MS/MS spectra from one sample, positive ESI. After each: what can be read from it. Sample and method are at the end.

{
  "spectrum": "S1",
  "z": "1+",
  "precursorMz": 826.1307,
  "peakList": [[639.0778, 18], [621.0725, 15, "C26H21O18+"], [603.0593, 7, "C26H19O17+"], [477.0303, 13, "C20H13O14+"], [365.0498, 8, "C16H13O10+"], [239.0179, 7, "C10H7O7+"], [221.0077, 100], [193.0132, 17, "C9H5O5+"], [109.0285, 22, "C6H5O2+"], [81.0340, 10, "C5H5O+"]]
}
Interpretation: C33H32NO24+; most likely C33H28O24 as [M+NH4]+. No structure assigned. Likely class: Tannins. Elutes at 121 s.

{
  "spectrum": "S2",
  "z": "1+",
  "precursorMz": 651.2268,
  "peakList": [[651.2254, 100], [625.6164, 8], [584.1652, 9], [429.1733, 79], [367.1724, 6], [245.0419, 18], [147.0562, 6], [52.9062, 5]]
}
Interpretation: No confident match or formula. Elutes at 291 s.

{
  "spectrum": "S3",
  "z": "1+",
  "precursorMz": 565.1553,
  "peakList": [[403.1021, 33, "C20H19O9+ (C6H10O5 lost)"], [385.0912, 45, "C20H17O8+ (C6H12O6 lost)"], [373.0936, 10, "C19H17O8+ (C7H12O6 lost)"], [353.0653, 100, "C19H13O7+"], [193.0856, 18, "C11H13O3+"], [193.0131, 14, "C9H5O5+"], [192.0780, 79, "C11H12O3+•"], [191.0702, 15, "C11H11O3+"], [180.0777, 10, "C10H12O3+•"], [161.0595, 23, "C10H9O2+"]]
}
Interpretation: C26H29O14+; most likely C26H28O14 as [M+H]+. No structure assigned. Elutes at 246 s.

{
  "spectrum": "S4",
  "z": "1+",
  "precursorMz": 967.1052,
  "peakList": [[935.0765, 2], [477.0670, 3], [351.0341, 13, "C15H11O10+"], [333.0239, 3], [303.0130, 27], [277.0339, 100, "C13H9O7+"], [259.0240, 4], [153.0182, 43, "C7H5O4+"], [127.0390, 4, "C6H7O3+"], [109.0285, 4]]
}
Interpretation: The ion is C42H31O27+. Elutes at 271 s.

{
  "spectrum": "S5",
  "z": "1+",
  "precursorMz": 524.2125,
  "peakList": [[327.1248, 9, "C19H19O5+ (C6H15NO6 lost)"], [309.1122, 10], [297.1115, 36, "C18H17O4+"], [210.0477, 16], [209.0444, 20, "C10H9O5+"], [161.0598, 25, "C10H9O2+"], [154.0214, 17], [153.0182, 32, "C7H5O4+"], [147.0439, 11, "C9H7O2+"], [137.0597, 100, "C8H9O2+"]]
}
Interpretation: C25H34NO11+; most likely C25H30O11 as [M+NH4]+. No structure assigned. Elutes at 240 s.
Possible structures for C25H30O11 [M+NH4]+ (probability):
- 0.06 COc1cc(C2Oc3c(OC4OC(CO)C(O)C(O)C4O)cc(C=CCO)cc3C2CO)ccc1O
- 0.04 COc1cc(C2Oc3cc(C=CCO)ccc3OC2CO)ccc1OC1OC(CO)C(O)C(O)C1O (in silico)
- 0.90 not listed

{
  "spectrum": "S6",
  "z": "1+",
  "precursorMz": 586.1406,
  "peakList": [[209.0444, 11, "C10H9O5+"], [167.0338, 100, "C8H7O4+"], [155.0338, 96, "C7H7O4+"], [145.0495, 18, "C6H9O4+"], [139.0389, 17, "C7H7O3+"], [137.0233, 99, "C7H5O3+"], [127.0391, 28, "C6H7O3+"], [105.0185, 15, "C3H5O4+"], [97.0288, 10, "C5H5O2+"], [85.0289, 18, "C4H5O2+"]]
}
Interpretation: C24H28NO16+; most likely C24H24O16 as [M+NH4]+. No structure assigned. Elutes at 252 s.

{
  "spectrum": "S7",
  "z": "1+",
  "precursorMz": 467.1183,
  "peakList": [[351.0702, 11, "C16H15O9+ (C5H8O3 lost)"], [305.1355, 5], [305.0647, 3], [303.0504, 4, "C15H11O7+ (C6H12O5 lost)"], [297.0599, 4, "C13H13O8+ (C8H10O4 lost)"], [219.0286, 89, "C11H7O5+"], [171.0282, 5, "C7H7O5+"], [153.0181, 100, "C7H5O4+"], [137.0234, 3], [127.0386, 3]]
}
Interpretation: C21H23O12+; most likely C21H22O12 as [M+H]+. No structure assigned. Elutes at 118 s.

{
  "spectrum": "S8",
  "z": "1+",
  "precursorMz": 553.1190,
  "peakList": [[305.0651, 100, "C15H13O7+"], [287.0546, 66, "C15H11O6+"], [259.0600, 57, "C14H11O5+"], [195.0288, 10, "C9H7O5+"], [171.0286, 15, "C7H7O5+"], [153.0182, 98, "C7H5O4+"], [137.0234, 23, "C7H5O3+"], [127.0392, 31, "C6H7O3+"], [123.0446, 9, "C7H7O2+"], [85.0289, 13, "C4H5O2+"]]
}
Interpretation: C24H25O15+; most likely C24H24O15 as [M+H]+. No structure assigned. Likely class: Flavonoids. Elutes at 241 s.

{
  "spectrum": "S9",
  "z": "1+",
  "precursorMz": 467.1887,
  "peakList": [[467.1885, 100, "C21H32NaO10+ (precursor)"], [335.2103, 4], [305.1355, 98, "C15H22NaO5+ (C6H10O5 lost)"], [305.0654, 20], [287.1248, 7, "C15H20NaO4+ (C6H12O6 lost)"], [287.0547, 5], [219.0285, 31, "C11H7O5+"], [179.0340, 4, "C9H7O4+"], [153.0182, 24, "C7H5O4+"], [137.0233, 57, "C7H5O3+"]]
}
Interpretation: C21H32NaO10+; most likely C21H32O10 as [M+Na]+. No structure assigned. Elutes at 194 s.

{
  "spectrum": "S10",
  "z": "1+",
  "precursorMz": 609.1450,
  "peakList": [[463.0878, 53, "C21H19O12+ (C6H10O4 lost)"], [445.0769, 5, "C21H17O11+ (C6H12O5 lost)"], [434.4433, 5], [427.0659, 15, "C21H15O10+ (C6H14O6 lost)"], [412.2248, 5], [343.0444, 100, "C17H11O8+"], [146.9435, 5], [85.0288, 12, "C4H5O2+"], [80.0537, 4], [71.0497, 6, "C4H7O+"]]
}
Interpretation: C27H29O16+; most likely C27H28O16 as [M+H]+. No structure assigned. Elutes at 239 s.

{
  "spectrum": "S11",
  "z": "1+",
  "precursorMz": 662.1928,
  "peakList": [[467.5679, 2], [359.3116, 2], [335.2423, 4], [335.1853, 7, "C19H27O5+"], [180.0848, 3], [167.0339, 91, "C8H7O4+"], [155.0338, 100, "C7H7O4+"], [139.0391, 8, "C7H7O3+"], [137.0234, 50, "C7H5O3+"], [111.0444, 5, "C6H7O2+"]]
}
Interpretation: C27H36NO18+; most likely C27H32O18 as [M+NH4]+. No structure assigned. Elutes at 221 s.

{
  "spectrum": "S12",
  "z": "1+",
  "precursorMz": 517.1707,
  "peakList": [[499.1574, 19], [355.1165, 42, "C20H19O6+ (C6H10O5 lost)"], [337.1070, 28, "C20H17O5+ (C6H12O6 lost)"], [335.2061, 13], [325.1072, 22, "C19H17O5+ (C7H12O6 lost)"], [305.0806, 18, "C19H13O4+"], [201.0544, 100, "C12H9O3+"], [177.0546, 26, "C10H9O3+"], [175.0389, 9, "C10H7O3+"], [137.0595, 26, "C8H9O2+"]]
}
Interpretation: The ion is C26H29O11+. Elutes at 269 s.

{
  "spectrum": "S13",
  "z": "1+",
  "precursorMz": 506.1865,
  "peakList": [[319.1022, 7, "C13H19O9+ (C8H13NO4 lost)"], [309.0961, 4, "C15H17O7+ (C6H15NO6 lost)"], [301.0920, 7, "C13H17O8+"], [165.0545, 98, "C9H9O3+"], [157.0494, 8, "C7H9O4+"], [147.0439, 100, "C9H7O2+"], [145.0493, 10, "C6H9O4+"], [139.0391, 13, "C7H7O3+"], [127.0391, 7, "C6H7O3+"], [85.0289, 10, "C4H5O2+"]]
}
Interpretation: C21H32NO13+; most likely C21H28O13 as [M+NH4]+. No structure assigned. Elutes at 116 s.
Possible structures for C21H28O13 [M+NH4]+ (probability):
- 0.20 O=C(C=Cc1ccc(OC2OC(CO)C(O)C(O)C2O)cc1)OC1OC(CO)C(O)C(O)C1O (in silico)
- 0.80 not listed

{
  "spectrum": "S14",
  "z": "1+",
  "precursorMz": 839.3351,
  "peakList": [[659.2684, 21], [627.2448, 100], [474.1652, 44, "C26H24N3O6+"], [462.1656, 20, "C25H24N3O6+"], [357.1448, 20, "C19H21N2O5+"], [335.2255, 19, "C23H29NO+•"], [325.1177, 20, "C18H17N2O4+"], [303.1353, 28, "C16H19N2O4+"], [285.1228, 17, "C16H17N2O3+"], [204.0652, 27, "C11H10NO3+"]]
}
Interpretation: C41H51N4O15+; most likely C41H50N4O15 as [M+H]+. No structure assigned. Elutes at 282 s.
Possible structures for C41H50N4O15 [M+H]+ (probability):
- 0.30 Ep-PxB-2, COC(=O)C1C(=O)c2c([nH]c(Cc3[nH]c(C=O)c(C)c3CCOC3OC(CO)C(O)C(O)C3O)c2C)C1c1[nH]c(C=C2NC(=O)C(C(O)CO)=C2C)c(C)c1CCC(=O)O
- 0.70 not listed

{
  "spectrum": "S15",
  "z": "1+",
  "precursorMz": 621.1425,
  "peakList": [[621.1415, 54, "C26H30NaO16+ (precursor)"], [489.1002, 100, "C21H22NaO12+ (C5H8O4 lost)"], [472.0938, 9], [471.0913, 20], [459.0888, 6, "C20H20NaO11+ (C6H10O5 lost)"], [379.9502, 5], [327.0481, 28, "C15H12NaO7+"], [309.0366, 15, "C15H10NaO6+"], [295.0934, 6, "C16H16NaO4+"], [260.8927, 5]]
}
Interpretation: C26H30NaO16+; most likely C26H30O16 as [M+Na]+. No structure assigned. Elutes at 194 s.

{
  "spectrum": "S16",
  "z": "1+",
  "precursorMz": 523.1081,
  "peakList": [[505.1815, 2], [473.1544, 2], [315.0709, 8, "C13H15O9+"], [297.0604, 17, "C13H13O8+"], [209.0444, 69, "C10H9O5+"], [171.0287, 18, "C7H7O5+"], [153.0182, 100, "C7H5O4+"], [127.0390, 7, "C6H7O3+"], [109.0287, 2], [97.0288, 4, "C5H5O2+"]]
}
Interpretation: C23H23O14+; most likely C23H22O14 as [M+H]+. No structure assigned. Elutes at 240 s.

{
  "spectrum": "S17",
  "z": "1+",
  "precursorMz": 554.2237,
  "peakList": [[335.2061, 5, "C16H31O7+"], [335.1677, 5], [251.0910, 14, "C13H15O5+"], [233.0806, 100, "C13H13O4+"], [215.0695, 3], [189.0908, 11, "C12H13O2+"], [187.0753, 4], [145.0494, 4, "C6H9O4+"], [97.0289, 3], [85.0289, 5, "C4H5O2+"]]
}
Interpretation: C26H36NO12+; most likely C26H32O12 as [M+NH4]+. No structure assigned. Elutes at 270 s.

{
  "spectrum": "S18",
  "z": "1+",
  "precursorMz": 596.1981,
  "peakList": [[417.1176, 100, "C21H21O9+ (C6H13NO5 lost)"], [399.1080, 14, "C21H19O8+ (C6H15NO6 lost)"], [387.1069, 10, "C20H19O8+"], [367.0808, 74], [335.1531, 9], [335.1177, 5, "C10H23O12+"], [193.0851, 6], [192.0778, 17, "C11H12O3+•"], [191.0705, 7, "C11H11O3+"], [161.0597, 11, "C10H9O2+"]]
}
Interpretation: C27H34NO14+; most likely C27H30O14 as [M+NH4]+. No structure assigned. Elutes at 285 s.

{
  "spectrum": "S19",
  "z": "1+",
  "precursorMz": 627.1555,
  "peakList": [[465.1022, 14, "C21H21O12+ (C6H10O5 lost)"], [345.0594, 1], [303.0497, 100, "C15H11O7+"], [145.0494, 4, "C6H9O4+"], [127.0391, 5, "C6H7O3+"], [109.0286, 1], [97.0288, 3], [87.0444, 1], [85.0289, 14, "C4H5O2+"], [69.0342, 2]]
}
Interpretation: Quercetin 3-O-sophoroside, O=c1c(OC2OC(CO)C(O)C(O)C2OC2OC(CO)C(O)C(O)C2O)c(-c2ccc(O)c(O)c2)oc2cc(O)cc(O)c12 or a close isomer (C27H30O17, [M+H]+). Elutes at 249 s.
Possible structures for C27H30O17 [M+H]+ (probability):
- 0.24 q-Gal-glu, O=c1c(OC2OC(CO)C(O)C(O)C2O)c(-c2ccc(O)c(O)c2)oc2cc(OC3OC(CO)C(O)C(O)C3O)cc(O)c12
- 0.07 Quercetin 3-gentiobioside, O=c1c(OC2OC(COC3OC(CO)C(O)C(O)C3O)C(O)C(O)C2O)c(-c2ccc(O)c(O)c2)oc2cc(O)cc(O)c12
- 0.07 Quercetin 3-O-sophoroside, O=c1c(OC2OC(CO)C(O)C(O)C2OC2OC(CO)C(O)C(O)C2O)c(-c2ccc(O)c(O)c2)oc2cc(O)cc(O)c12
- 0.04 Quercetin-3,4'-O-di-beta-glucoside, O=c1c(OC2OC(CO)C(O)C(O)C2O)c(-c2ccc(OC3OC(CO)C(O)C(O)C3O)c(O)c2)oc2cc(O)cc(O)c12
- 0.04 Quercetin 3-beta-laminaribioside, O=c1c(OC2OC(CO)C(O)C(OC3OC(CO)C(O)C(O)C3O)C2O)c(-c2ccc(O)c(O)c2)oc2cc(O)cc(O)c12
- 0.54 not listed

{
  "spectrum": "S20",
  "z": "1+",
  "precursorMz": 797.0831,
  "peakList": [[351.0341, 37, "C15H11O10+"], [333.0224, 8], [319.0085, 8], [303.0134, 88], [277.0342, 100, "C13H9O7+"], [235.0235, 6, "C11H7O6+"], [127.0390, 7, "C6H7O3+"], [109.0289, 15, "C6H5O2+"], [81.0340, 13, "C5H5O+"], [69.0343, 7, "C4H5O+"]]
}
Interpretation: The ion is C35H25O22+. Elutes at 258 s.

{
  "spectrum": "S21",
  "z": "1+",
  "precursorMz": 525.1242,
  "peakList": [[367.0818, 10, "C20H15O7+ (C3H10O7 lost)"], [343.0811, 19, "C18H15O7+ (C5H10O7 lost)"], [301.0706, 55, "C16H13O6+"], [283.0599, 7, "C16H11O5+"], [277.0706, 100, "C14H13O6+"], [259.0603, 7, "C14H11O5+"], [191.0342, 10, "C10H7O4+"], [167.0335, 12, "C8H7O4+"], [163.0391, 11, "C9H7O3+"], [139.0388, 12, "C7H7O3+"]]
}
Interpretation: C23H25O14+; most likely C23H24O14 as [M+H]+. No structure assigned. Elutes at 223 s.

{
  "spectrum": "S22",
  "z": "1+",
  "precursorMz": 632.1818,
  "peakList": [[335.2321, 3], [335.1961, 4], [167.0337, 90, "C8H7O4+"], [155.0338, 100, "C7H7O4+"], [150.0753, 4, "C5H12NO4+"], [139.0386, 9, "C7H7O3+"], [137.0233, 70, "C7H5O3+"], [132.0651, 3], [115.0388, 3], [111.0439, 3]]
}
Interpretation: C26H34NO17+; most likely C26H30O17 as [M+NH4]+. No structure assigned. Elutes at 196 s.

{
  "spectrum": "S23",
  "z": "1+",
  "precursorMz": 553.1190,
  "peakList": [[329.0661, 7, "C17H13O7+"], [305.0653, 51, "C15H13O7+"], [287.0545, 10, "C15H11O6+"], [179.0341, 8, "C9H7O4+"], [159.0288, 6, "C6H7O5+"], [137.0233, 100, "C7H5O3+"], [127.0390, 11, "C6H7O3+"], [109.0287, 4], [105.0187, 4], [85.0290, 10, "C4H5O2+"]]
}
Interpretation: C24H25O15+; most likely C24H24O15 as [M+H]+. No structure assigned. Elutes at 216 s.
Possible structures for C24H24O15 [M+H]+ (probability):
- 0.11 O=C(O)CC(=O)OCC1OC(OC2=C(c3cc(O)c(O)c(O)c3)OC3C=C(O)C=C(O)C3=C2)C(O)C(O)C1O
- 0.03 O=C(CC(=O)OC1OC(CO)C(O)C(O)C1O)OC1=C(c2ccc(O)c(O)c2)OC2C=C(O)C=C(O)C2C1=O
- 0.86 not listed

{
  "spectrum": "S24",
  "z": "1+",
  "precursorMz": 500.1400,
  "peakList": [[281.0665, 1], [167.0338, 83, "C8H7O4+"], [155.0338, 100, "C7H7O4+"], [145.0495, 2], [139.0389, 13, "C7H7O3+"], [137.0233, 65, "C7H5O3+"], [127.0391, 1], [111.0443, 4, "C6H7O2+"], [97.0289, 1], [85.0289, 3]]
}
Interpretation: C21H26NO13+; most likely C21H22O13 as [M+NH4]+. No structure assigned. Elutes at 232 s.
Possible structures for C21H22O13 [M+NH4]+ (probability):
- 0.15 O=C(O)Cc1c(O)cc(OC2OC(CO)C(O)C(O)C2O)cc1OC(=O)c1ccc(O)c(O)c1
- 0.04 O=C(O)Cc1c(O)cc(O)cc1OC1OC(COC(=O)c2ccc(O)c(O)c2)C(O)C(O)C1O (in silico)
- 0.81 not listed

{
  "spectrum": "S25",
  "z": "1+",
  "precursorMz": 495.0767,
  "peakList": [[495.0779, 100, "C21H19O14+ (precursor)"], [477.0682, 9, "C21H17O13+ (H2O lost)"], [351.0338, 22, "C15H11O10+ (C6H8O4 lost)"], [333.0232, 15, "C15H9O9+ (C6H10O5 lost)"], [291.0124, 14, "C13H7O8+"], [235.0231, 24, "C11H7O6+"], [219.0288, 9, "C11H7O5+"], [127.0391, 14, "C6H7O3+"], [109.0287, 42, "C6H5O2+"], [81.0341, 37, "C5H5O+"]]
}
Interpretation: The ion is C21H19O14+. Elutes at 242 s.

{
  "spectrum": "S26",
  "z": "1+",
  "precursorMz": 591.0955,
  "peakList": [[591.0954, 58, "C24H24NaO16+ (precursor)"], [547.1052, 50, "C23H24NaO14+ (CO2 lost)"], [505.0929, 7], [411.0880, 15], [343.0420, 100, "C15H12NaO8+"], [335.1558, 4], [207.0260, 9, "C8H8NaO5+"], [159.0053, 4, "C7H4NaO3+"], [151.0391, 6, "C8H7O3+"], [149.0743, 11]]
}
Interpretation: C24H24NaO16+; most likely C24H24O16 as [M+Na]+. No structure assigned. Elutes at 252 s.

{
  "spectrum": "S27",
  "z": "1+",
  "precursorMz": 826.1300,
  "peakList": [[639.0814, 16, "C26H23O19+ (C7H9NO5 lost)"], [621.0712, 11, "C26H21O18+"], [477.0297, 10, "C20H13O14+"], [365.0499, 8, "C16H13O10+"], [303.0130, 7], [239.0182, 7, "C10H7O7+"], [221.0078, 100], [193.0130, 17, "C9H5O5+"], [109.0287, 18, "C6H5O2+"], [81.0340, 9, "C5H5O+"]]
}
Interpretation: C33H32NO24+; most likely C33H28O24 as [M+NH4]+. No structure assigned. Elutes at 212 s.

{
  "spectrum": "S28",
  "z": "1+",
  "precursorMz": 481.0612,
  "peakList": [[481.0613, 100, "C20H17O14+ (precursor)"], [463.0511, 16, "C20H15O13+ (H2O lost)"], [337.0187, 51, "C14H9O10+ (C6H8O4 lost)"], [291.0139, 6, "C13H7O8+ (C7H10O6 lost)"], [263.0193, 6, "C12H7O7+"], [235.0233, 11, "C11H7O6+"], [127.0390, 10, "C6H7O3+"], [109.0286, 41, "C6H5O2+"], [81.0340, 35, "C5H5O+"], [69.0340, 6, "C4H5O+"]]
}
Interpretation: The ion is C20H17O14+. Elutes at 226 s.

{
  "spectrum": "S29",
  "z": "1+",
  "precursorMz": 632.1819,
  "peakList": [[335.2453, 8], [335.2053, 6], [281.0647, 4], [167.0338, 98, "C8H7O4+"], [155.0338, 100, "C7H7O4+"], [150.0763, 4, "C5H12NO4+"], [139.0390, 11, "C7H7O3+"], [137.0233, 66, "C7H5O3+"], [132.0650, 3], [111.0440, 4]]
}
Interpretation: C26H34NO17+; most likely C26H30O17 as [M+NH4]+. No structure assigned. Elutes at 122 s.

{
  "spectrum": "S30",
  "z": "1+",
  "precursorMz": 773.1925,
  "peakList": [[746.2690, 2], [670.5005, 2], [335.1799, 4, "C26H23+"], [335.1438, 3], [309.0974, 8, "C15H17O7+"], [303.0499, 18, "C15H11O7+"], [291.0862, 10, "C15H15O6+"], [165.0547, 1], [147.0440, 100, "C9H7O2+"], [82.9198, 2]]
}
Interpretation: The ion is C36H37O19+. Elutes at 265 s.

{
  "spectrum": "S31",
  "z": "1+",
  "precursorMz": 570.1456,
  "peakList": [[535.1095, 4], [329.0651, 4], [311.0550, 4], [305.0653, 32, "C15H13O7+"], [287.0548, 44, "C15H11O6+"], [145.0495, 4], [137.0233, 100, "C7H5O3+"], [127.0390, 6, "C6H7O3+"], [109.0286, 2], [85.0290, 5, "C4H5O2+"]]
}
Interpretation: C24H28NO15+; most likely C24H24O15 as [M+NH4]+. No structure assigned. Elutes at 244 s.

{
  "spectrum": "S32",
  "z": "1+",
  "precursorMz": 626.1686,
  "peakList": [[559.0362, 2], [301.0341, 100, "C15H9O7+"], [273.0388, 17, "C14H9O6+"], [149.1197, 2], [147.0641, 2], [129.0551, 8, "C6H9O3+"], [95.8914, 1], [85.0290, 11, "C4H5O2+"], [74.9755, 2], [71.0499, 6, "C4H7O+"]]
}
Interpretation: C27H32NO16+; most likely C27H28O16 as [M+NH4]+. No structure assigned. Elutes at 261 s.

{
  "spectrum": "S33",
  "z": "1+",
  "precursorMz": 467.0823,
  "peakList": [[351.0701, 12, "C16H15O9+ (C4H4O4 lost)"], [335.2405, 3], [305.1347, 7], [305.0659, 3], [303.0493, 6, "C15H11O7+ (C5H8O6 lost)"], [297.0604, 4, "C13H13O8+ (C7H6O5 lost)"], [219.0286, 100, "C11H7O5+"], [171.0289, 5, "C7H7O5+"], [153.0181, 90, "C7H5O4+"], [137.0233, 3]]
}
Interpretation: C20H19O13+; most likely C20H18O13 as [M+H]+. No structure assigned. Elutes at 118 s.
Possible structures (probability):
- 0.07 O=C(OCC1OC(OC(=O)c2cc(O)c(O)c(O)c2)C(O)C(O)C1O)c1cc(O)c(O)c(O)c1 as [M+H-H2O]+
- 0.04 O=C(OC1C(O)C(CO)OC2c3c(cc(O)c(O)c3O)C(=O)OC21)c1cc(O)c(O)c(O)c1 as [M+H]+
- 0.89 not listed

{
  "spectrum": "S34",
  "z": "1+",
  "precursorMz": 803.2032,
  "peakList": [[746.2274, 5], [670.5394, 6], [339.1062, 9, "C16H19O8+"], [335.2226, 12], [335.1821, 9], [321.0978, 9, "C16H17O7+"], [303.0495, 38, "C15H11O7+"], [177.0546, 100, "C10H9O3+"], [93.9302, 5], [82.9139, 4]]
}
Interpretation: C37H39O20+; most likely C37H38O20 as [M+H]+. No structure assigned. Elutes at 280 s.
Possible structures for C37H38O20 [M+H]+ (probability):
- 0.18 COc1cc(C=CC(=O)OCC2OC(OC3C(Oc4c(-c5ccc(O)c(O)c5)oc5cc(O)cc(O)c5c4=O)OC(CO)C(O)C3O)C(O)C(O)C2O)ccc1O
- 0.14 COc1cc(C=CC(=O)OCC2OC(Oc3c(-c4ccc(O)c(O)c4)oc4cc(O)cc(O)c4c3=O)C(OC3OC(CO)C(O)C(O)C3O)C(O)C2O)ccc1O
- 0.04 COc1cc(C=CC(=O)OC2C(Oc3c(-c4ccc(O)c(O)c4)oc4cc(OC5OC(CO)C(O)C(O)C5O)cc(O)c4c3=O)OC(CO)C(O)C2O)ccc1O
- 0.64 not listed

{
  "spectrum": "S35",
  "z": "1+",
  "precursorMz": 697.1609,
  "peakList": [[657.8700, 4], [449.1081, 11, "C21H21O11+"], [287.0548, 100, "C15H11O6+"], [239.8177, 3], [215.1734, 3], [127.0391, 11, "C6H7O3+"], [109.0285, 5, "C6H5O2+"], [85.0288, 4, "C4H5O2+"], [61.0292, 3], [57.9496, 3]]
}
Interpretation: C30H33O19+; most likely C30H32O19 as [M+H]+. No structure assigned. Likely class: Flavonoids. Elutes at 232 s.
Possible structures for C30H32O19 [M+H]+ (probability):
- 0.09 O=C(O)CC(=O)OCC1OC(OCC2OC(Oc3c(-c4ccc(O)cc4)oc4cc(O)cc(O)c4c3=O)C(O)C(O)C2O)C(O)C(O)C1O (in silico)
- 0.04 O=C(O)CC(=O)OCC1OC(Oc2c(-c3ccc(OC4OC(CO)C(O)C(O)C4O)cc3)oc3cc(O)cc(O)c3c2=O)C(O)C(O)C1O (in silico)
- 0.04 Kaempferol 3-(6''-malonylglucoside)-7-glucoside, O=C(O)CC(=O)OCC1OC(Oc2c(-c3ccc(O)cc3)oc3cc(OC4OC(CO)C(O)C(O)C4O)cc(O)c3c2=O)C(O)C(O)C1O
- 0.83 not listed

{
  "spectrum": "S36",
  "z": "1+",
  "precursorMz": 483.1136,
  "peakList": [[408.0337, 3], [404.7986, 3], [335.1805, 6], [167.0339, 61, "C8H7O4+"], [155.0338, 100, "C7H7O4+"], [139.0388, 17, "C7H7O3+"], [137.0233, 78, "C7H5O3+"], [127.0391, 3], [111.0445, 6, "C6H7O2+"], [85.0291, 4, "C4H5O2+"]]
}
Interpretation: C21H23O13+; most likely C21H22O13 as [M+H]+. No structure assigned. Elutes at 233 s.

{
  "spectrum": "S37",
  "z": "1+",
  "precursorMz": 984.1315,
  "peakList": [[797.0814, 41, "C35H25O22+ (C7H9NO5 lost)"], [477.0657, 11, "C21H17O13+"], [351.0345, 47, "C15H11O10+"], [333.0240, 10, "C15H9O9+"], [319.0076, 7], [303.0134, 88], [277.0342, 100, "C13H9O7+"], [153.0182, 8, "C7H5O4+"], [109.0288, 11, "C6H5O2+"], [81.0341, 11, "C5H5O+"]]
}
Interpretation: The ion is C42H34NO27+. Likely class: Tannins. Elutes at 258 s.
Possible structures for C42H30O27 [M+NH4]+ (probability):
- 0.08 COC(=O)C(=O)CC1C(=O)OC2C3COC(=O)c4cc(O)c(O)c(O)c4-c4c(cc(O)c(O)c4O)C(=O)OC2C(OC(=O)c2cc(O)c(O)c4c2C1C(=O)O4)C(OC(=O)c1cc(O)c(O)c(O)c1)O3
- 0.04 COC(=O)C1(O)C(=O)C2=C3C(=O)OC(C2O)C(C2OC(=O)c4cc(O)c(O)c(O)c4-c4c(cc(O)c(O)c4O)C(=O)OCC2OC(=O)c2cc(O)c(O)c(O)c2)OC(=O)c2cc(O)c(O)c(O)c2C31
- 0.88 not listed

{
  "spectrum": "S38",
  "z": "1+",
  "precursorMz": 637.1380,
  "peakList": [[505.0944, 100, "C21H22NaO13+ (C5H8O4 lost)"], [369.0784, 5, "C14H18NaO10+"], [343.0423, 40, "C15H12NaO8+"], [342.1084, 4], [335.2498, 10], [335.2059, 7], [288.9893, 3], [153.0183, 7, "C7H5O4+"], [98.9682, 3], [82.9053, 4]]
}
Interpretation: C26H30NaO17+; most likely C26H30O17 as [M+Na]+. No structure assigned. Elutes at 204 s.

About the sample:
Species: Ricinus communis
Instrument: Orbitrap Fusion
Setting: botanical garden, adult live plants
Material: stem
Project: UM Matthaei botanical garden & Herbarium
Keywords: Plant peptides
